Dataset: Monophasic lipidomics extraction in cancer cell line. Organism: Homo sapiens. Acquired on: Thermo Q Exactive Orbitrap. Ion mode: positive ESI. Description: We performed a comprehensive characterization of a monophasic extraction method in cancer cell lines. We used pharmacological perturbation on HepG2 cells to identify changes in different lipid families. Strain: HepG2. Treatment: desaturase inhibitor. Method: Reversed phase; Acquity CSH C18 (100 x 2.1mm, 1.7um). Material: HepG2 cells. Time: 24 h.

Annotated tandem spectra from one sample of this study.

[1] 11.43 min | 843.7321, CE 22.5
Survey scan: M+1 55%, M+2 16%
	mass 811.9981; rel 25
	mass 792.8085; rel 28
	mass 413.3305; rel 22
	mass 388.7833; rel 23
	mass 243.1673; rel 22
	mass 184.0734; rel 1000; id C5H15NO4P+
	mass 183.8780; rel 20
Assignment: sphingomyelin; SM 44:1;O2; C49H99N2O6P; [M+H]+. Only the total of carbons and double bonds is known.

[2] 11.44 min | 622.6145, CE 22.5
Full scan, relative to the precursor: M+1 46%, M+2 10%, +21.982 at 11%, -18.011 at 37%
	mass 606.6096; rel 350
	mass 588.5961; rel 85
	mass 576.6008; rel 40
	mass 284.2845; rel 53
	mass 283.2824; rel 154
	mass 282.2791; rel 99; id C18H36NO+
	mass 266.2752; rel 344
	mass 265.2718; rel 1000
	mass 264.2684; rel 732; id C18H34N+
	mass 254.2757; rel 27
	mass 253.2719; rel 75
	mass 252.2691; rel 69; id C17H34N+
	mass 237.2404; rel 24
	mass 60.0446; rel 21
Assignment: Fragments are those of a ceramide. Mass fits Cer 18:1;O2/22:0, C40H79NO3, as [M+H]+.

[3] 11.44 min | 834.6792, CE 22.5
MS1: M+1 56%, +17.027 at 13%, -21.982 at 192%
	mass 834.6794; rel 1000; id precursor
	mass 467.7008; rel 8
	mass 156.8713; rel 8
	mass 88.1122; rel 29; id C5H14N+
	mass 66.0193; rel 6
	mass 62.0741; rel 6
Assignment: Lipid HexCer 42:1;O2 (C48H93NO8, [M+Na]+); chains and positions are not fixed. This ion alone may not settle the call. Confidence 0.91.

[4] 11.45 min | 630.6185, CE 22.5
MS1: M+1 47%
	mass 630.6187; rel 143; id precursor
	mass 612.6071; rel 58; id C42H78NO+ (H2O lost)
	mass 600.6042; rel 26
	mass 282.2790; rel 126; id C18H36NO+
	mass 264.2685; rel 1000; id C18H34N+
	mass 252.2685; rel 84; id C17H34N+
	mass 143.0165; rel 21
Assignment: The ion is C42H80NO2+. Confidence 1.00.

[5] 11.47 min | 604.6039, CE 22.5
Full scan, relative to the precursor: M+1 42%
	mass 604.6027; rel 151; id precursor
	mass 586.5917; rel 51; id C40H76NO+ (H2O lost)
	mass 574.5934; rel 24
	mass 282.2790; rel 148; id C18H36NO+
	mass 264.2686; rel 1000; id C18H34N+
	mass 252.2685; rel 98; id C17H34N+
	mass 250.2530; rel 27
	mass 236.2371; rel 96; id C16H30N+
Assignment: The ion is C40H78NO2+. Class: Sphingolipids. Confidence 1.00.
